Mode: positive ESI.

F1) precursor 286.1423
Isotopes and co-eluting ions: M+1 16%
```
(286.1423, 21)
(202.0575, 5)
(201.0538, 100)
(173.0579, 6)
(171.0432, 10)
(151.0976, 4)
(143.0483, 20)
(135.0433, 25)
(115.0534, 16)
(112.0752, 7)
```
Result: Neutral formula C17H19NO3 ([M+H]+); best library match Piperine, SMILES O=C(C=CC=Cc1ccc2c(c1)OCO2)N1CCCCC1. Compound class: Alkaloids and derivatives. RT 6.8 min. Collision energy 20.
Assigned peaks: m/z 112.0752 C6H10NO+ (piece *C(=O)N1CCCCC1); m/z 115.0534 C9H7+; m/z 135.0433 C8H7O2+; m/z 143.0483 C10H7O+; m/z 171.0432 C11H7O2+; m/z 173.0579 C11H9O2+ (piece *C=CC=Cc1ccc2c(c1)OCO2); m/z 201.0538 C12H9O3+ (piece *C(=O)C=CC=Cc1ccc2c(c1)OCO2); m/z 286.1423 precursor

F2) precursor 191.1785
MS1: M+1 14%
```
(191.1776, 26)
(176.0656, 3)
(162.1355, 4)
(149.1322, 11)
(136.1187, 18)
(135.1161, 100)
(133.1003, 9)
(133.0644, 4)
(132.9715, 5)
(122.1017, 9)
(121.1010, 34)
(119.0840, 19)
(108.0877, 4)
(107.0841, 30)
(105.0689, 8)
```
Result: Composition C14H23+; not identified further. RT 6.8 min. Collision energy 13.
Assigned peaks: m/z 105.0689 C8H9+ (C6H14 lost); m/z 107.0841 C8H11+ (C6H12 lost); m/z 119.0840 C9H11+ (C5H12 lost); m/z 121.1010 C9H13+ (C5H10 lost); m/z 133.1003 C10H13+ (C4H10 lost); m/z 135.1161 C10H15+ (C4H8 lost); m/z 149.1322 C11H17+ (C3H6 lost); m/z 191.1776 precursor

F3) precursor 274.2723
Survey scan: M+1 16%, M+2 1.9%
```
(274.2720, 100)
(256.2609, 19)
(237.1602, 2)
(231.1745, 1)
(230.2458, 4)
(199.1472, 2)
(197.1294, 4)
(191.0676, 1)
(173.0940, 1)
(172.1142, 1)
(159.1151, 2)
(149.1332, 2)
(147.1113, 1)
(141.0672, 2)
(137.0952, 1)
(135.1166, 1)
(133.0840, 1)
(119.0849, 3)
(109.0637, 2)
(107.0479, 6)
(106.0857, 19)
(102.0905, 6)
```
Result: Composition C16H36NO2+; not identified further. RT 6.8 min. Collision energy 19.
Assigned peaks: m/z 102.0905 C5H12NO+; m/z 106.0857 C4H12NO2+; m/z 135.1166 C10H15+; m/z 230.2458 C14H32NO+ (C2H4O lost); m/z 256.2609 C16H34NO+ (H2O lost); m/z 274.2720 precursor
Structure candidates, most likely first: Palmitic acid, CCCCCCCCCCCCCCCC(=O)O as [M+NH4]+, p=0.25; Lauryldiethanolamine, CCCCCCCCCCCCN(CCO)CCO as [M+H]+, p=0.11; not listed, p=0.64

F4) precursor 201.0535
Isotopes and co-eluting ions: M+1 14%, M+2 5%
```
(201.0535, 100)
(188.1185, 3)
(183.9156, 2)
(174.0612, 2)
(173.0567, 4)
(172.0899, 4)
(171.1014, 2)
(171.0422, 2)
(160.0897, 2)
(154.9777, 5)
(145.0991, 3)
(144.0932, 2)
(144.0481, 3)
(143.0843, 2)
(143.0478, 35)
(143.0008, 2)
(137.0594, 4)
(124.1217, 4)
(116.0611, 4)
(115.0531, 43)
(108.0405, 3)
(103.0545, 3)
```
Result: Composition C12H9O3+; not identified further. RT 6.8 min. Collision energy 14.
Assigned peaks: m/z 103.0545 C8H7+ (C4H2O3 lost); m/z 115.0531 C9H7+ (C3H2O3 lost); m/z 143.0478 C10H7O+ (C2H2O2 lost); m/z 171.0422 C11H7O2+ (CH2O lost); m/z 201.0535 precursor
Structure candidates, most likely first: Piperic Acid, O=C(O)C=CC=Cc1ccc2c(c1)OCO2 as [M+H-H2O]+, p=0.30; 2-(oxiran-2-yl)naphthalene-1,4-dione, O=C1C=C(C2CO2)C(=O)c2ccccc21 as [M+H]+, p=0.04; not listed, p=0.66

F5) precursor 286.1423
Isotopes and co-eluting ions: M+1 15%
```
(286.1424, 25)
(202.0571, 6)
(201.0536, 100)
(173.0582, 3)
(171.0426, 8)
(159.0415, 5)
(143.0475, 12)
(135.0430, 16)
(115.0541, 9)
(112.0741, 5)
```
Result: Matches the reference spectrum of Piperine. Formula C17H19NO3, ion [M+H]+, structure O=C(C=CC=Cc1ccc2c(c1)OCO2)N1CCCCC1. Belongs to Alkaloids and derivatives. RT 6.9 min. Collision energy 20.
Assigned peaks: m/z 112.0741 C6H10NO+ (piece *C(=O)N1CCCCC1); m/z 115.0541 C9H7+; m/z 135.0430 C8H7O2+; m/z 143.0475 C10H7O+; m/z 171.0426 C11H7O2+; m/z 173.0582 C11H9O2+ (piece *C=CC=Cc1ccc2c(c1)OCO2); m/z 201.0536 C12H9O3+ (piece *C(=O)C=CC=Cc1ccc2c(c1)OCO2); m/z 286.1424 precursor

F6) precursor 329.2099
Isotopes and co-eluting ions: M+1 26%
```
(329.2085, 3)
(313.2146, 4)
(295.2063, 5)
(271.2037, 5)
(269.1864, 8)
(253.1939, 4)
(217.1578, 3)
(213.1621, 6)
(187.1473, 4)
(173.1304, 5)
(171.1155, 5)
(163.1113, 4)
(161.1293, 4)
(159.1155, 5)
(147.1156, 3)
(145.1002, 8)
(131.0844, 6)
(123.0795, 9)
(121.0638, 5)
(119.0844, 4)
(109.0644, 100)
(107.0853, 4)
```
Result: C21H29O3+; most likely C21H28O3 as [M+H]+. No structure assigned. Class: Steroids and steroid derivatives. RT 6.9 min. Collision energy 24.
Assigned peaks: m/z 109.0644 C7H9O+; m/z 119.0844 C9H11+; m/z 121.0638 C8H9O+; m/z 123.0795 C8H11O+; m/z 131.0844 C10H11+; m/z 145.1002 C11H13+; m/z 159.1155 C12H15+; m/z 171.1155 C13H15+; m/z 213.1621 C16H21+; m/z 271.2037 C19H27O+ (C2H2O2 lost); m/z 329.2085 precursor
Structure candidates, most likely first: CC(=O)C12OC1CC1C3CCC4=CC(=O)CCC4(C)C3CCC12C as [M+H]+, p=0.22; CC12CCC(=O)C=C1CCC1C2CCC2(C)C1CCC21OCC1=O as [M+H]+, p=0.12; CC(=O)C1(OO)CCC2C3CCC4=CC(=O)CCC4(C)C3CCC21C as [M+H-H2O]+, p=0.06; 21-Hydroxypregna-4,16-diene-3,20-dione, CC12CCC(=O)C=C1CCC1C2CCC2(C)C(C(=O)CO)=CCC12 as [M+H]+, p=0.05; not listed, p=0.55

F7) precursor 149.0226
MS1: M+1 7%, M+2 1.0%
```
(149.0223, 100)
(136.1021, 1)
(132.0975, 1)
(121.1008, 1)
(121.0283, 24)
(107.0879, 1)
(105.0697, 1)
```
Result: Composition C8H5O3+; not identified further. RT 7.0 min. Collision energy 9.
Assigned peaks: m/z 121.0283 C7H5O2+ (CO lost); m/z 149.0223 precursor

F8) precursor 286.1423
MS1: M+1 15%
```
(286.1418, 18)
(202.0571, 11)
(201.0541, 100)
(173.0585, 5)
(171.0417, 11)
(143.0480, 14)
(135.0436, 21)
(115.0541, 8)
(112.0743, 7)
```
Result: Level 2: Piperine | C17H19NO3 | [M+H]+ | O=C(C=CC=Cc1ccc2c(c1)OCO2)N1CCCCC1. Belongs to Alkaloids and derivatives. RT 7.1 min. Collision energy 20.
Assigned peaks: m/z 112.0743 C6H10NO+ (piece *C(=O)N1CCCCC1); m/z 115.0541 C9H7+; m/z 135.0436 C8H7O2+; m/z 143.0480 C10H7O+; m/z 173.0585 C11H9O2+ (piece *C=CC=Cc1ccc2c(c1)OCO2); m/z 201.0541 C12H9O3+ (piece *C(=O)C=CC=Cc1ccc2c(c1)OCO2); m/z 286.1418 precursor

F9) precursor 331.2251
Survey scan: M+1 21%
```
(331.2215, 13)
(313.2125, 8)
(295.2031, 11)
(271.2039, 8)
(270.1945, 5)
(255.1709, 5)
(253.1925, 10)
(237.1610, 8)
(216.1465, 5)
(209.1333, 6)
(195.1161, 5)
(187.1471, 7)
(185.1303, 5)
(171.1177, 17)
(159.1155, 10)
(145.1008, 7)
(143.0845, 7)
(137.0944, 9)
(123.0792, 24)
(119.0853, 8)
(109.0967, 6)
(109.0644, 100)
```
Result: Level 3: C21H30O3 | [M+H]+ | hydroxyprogesterone or isomer | CC(=O)C1(O)CCC2C3CCC4=CC(=O)CCC4(C)C3CCC21C The isomer 17alpha-hydroxyprogesterone (CC(=O)C1(O)CCC2C3CC=C4CC(=O)CCC4(C)C3CCC21C) fits about as well. Compound class: Lipids and lipid-like molecules > Steroids and steroid derivatives. RT 7.1 min. Collision energy 24.
Assigned peaks: m/z 109.0644 C7H9O+; m/z 119.0853 C9H11+; m/z 123.0792 C8H11O+; m/z 137.0944 C9H13O+; m/z 143.0845 C11H11+; m/z 145.1008 C11H13+; m/z 159.1155 C12H15+; m/z 185.1303 C14H17+; m/z 187.1471 C14H19+; m/z 253.1925 C19H25+ (C2H6O3 lost); m/z 271.2039 C19H27O+ (C2H4O2 lost); m/z 295.2031 C21H27O+ (2 H2O lost); m/z 331.2215 precursor

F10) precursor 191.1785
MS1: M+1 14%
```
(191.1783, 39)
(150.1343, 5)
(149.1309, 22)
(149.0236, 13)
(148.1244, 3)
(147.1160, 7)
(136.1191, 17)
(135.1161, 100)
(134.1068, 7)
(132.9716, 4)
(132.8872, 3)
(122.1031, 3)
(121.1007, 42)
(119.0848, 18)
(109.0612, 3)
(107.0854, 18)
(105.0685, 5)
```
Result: Composition C14H23+; not identified further. RT 7.1 min. Collision energy 13.
Assigned peaks: m/z 105.0685 C8H9+ (C6H14 lost); m/z 107.0854 C8H11+ (C6H12 lost); m/z 119.0848 C9H11+ (C5H12 lost); m/z 121.1007 C9H13+ (C5H10 lost); m/z 135.1161 C10H15+ (C4H8 lost); m/z 147.1160 C11H15+ (C3H8 lost); m/z 149.1309 C11H17+ (C3H6 lost); m/z 191.1783 precursor

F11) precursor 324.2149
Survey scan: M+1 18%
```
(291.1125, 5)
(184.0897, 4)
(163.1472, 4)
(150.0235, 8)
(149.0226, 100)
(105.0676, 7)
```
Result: Composition C18H30NO4+; not identified further. Class: Benzene and substituted derivatives. RT 7.1 min. Collision energy 23.
Assigned peaks: m/z 149.0226 C8H5O3+

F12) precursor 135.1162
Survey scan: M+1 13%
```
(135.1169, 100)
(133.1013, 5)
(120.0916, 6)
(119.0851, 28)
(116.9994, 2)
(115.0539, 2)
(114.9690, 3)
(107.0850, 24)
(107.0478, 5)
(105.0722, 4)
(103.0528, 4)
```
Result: Composition C10H15+; not identified further. May be an in-source fragment. RT 7.1 min. Collision energy 8.
Assigned peaks: m/z 107.0850 C8H11+ (C2H4 lost); m/z 119.0851 C9H11+ (CH4 lost); m/z 135.1169 precursor

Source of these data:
Organism: Homo sapiens
Acquired on: Agilent 6550 QTOF
Material: follicular fluid
Clinical group: unexplained infertility
Method: RPLC positive mode
Sample: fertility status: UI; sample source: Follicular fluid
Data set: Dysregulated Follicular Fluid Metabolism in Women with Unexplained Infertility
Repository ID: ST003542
